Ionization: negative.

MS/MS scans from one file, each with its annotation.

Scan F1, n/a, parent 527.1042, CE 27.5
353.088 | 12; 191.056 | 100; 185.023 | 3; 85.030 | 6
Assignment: Likely formula C22H24O15 ([M-H]-, ion C22H23O15-).
Annotated peaks: 353.088 C16H17O9- (loss of C6H6O6) | 191.056 C7H11O6- | 85.030 C4H5O2-

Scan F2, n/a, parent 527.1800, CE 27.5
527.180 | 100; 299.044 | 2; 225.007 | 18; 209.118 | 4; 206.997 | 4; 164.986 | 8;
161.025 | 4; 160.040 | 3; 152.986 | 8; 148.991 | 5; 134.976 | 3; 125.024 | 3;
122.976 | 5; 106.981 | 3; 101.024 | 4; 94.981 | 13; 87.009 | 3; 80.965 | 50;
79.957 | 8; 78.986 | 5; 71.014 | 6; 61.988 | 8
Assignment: The ion is C21H35O13S-.
Annotated peaks: 527.180 C21H35O13S- precursor | 299.044 C9H15O9S- | 225.007 C6H9O7S- | 206.997 C6H7O6S- | 164.986 C4H5O5S- | 161.025 C9H5O3- | 152.986 C3H5O5S- | 148.991 C4H5O4S- | 134.976 C3H3O4S- | 125.024 C6H5O3- | 122.976 C2H3O4S- | 106.981 C2H3O3S- | 101.024 C4H5O3- | 94.981 CH3O3S- | 87.009 C3H3O3- | 80.965 HO3S- | 78.986 CH3O2S- | 71.014 C3H3O2-

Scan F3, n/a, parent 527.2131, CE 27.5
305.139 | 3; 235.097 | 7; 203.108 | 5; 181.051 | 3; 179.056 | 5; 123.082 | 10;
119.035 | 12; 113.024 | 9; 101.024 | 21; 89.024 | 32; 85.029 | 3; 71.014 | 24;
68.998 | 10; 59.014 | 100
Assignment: The ion is C25H35O12-. Class: Prenol lipids.
Annotated peaks: 235.097 C13H15O4- | 203.108 C13H15O2- | 179.056 C6H11O6- | 123.082 C8H11O- | 119.035 C4H7O4- | 113.024 C5H5O3- | 101.024 C4H5O3- | 89.024 C3H5O3- | 71.014 C3H3O2- | 68.998 C3HO2- | 59.014 C2H3O2-
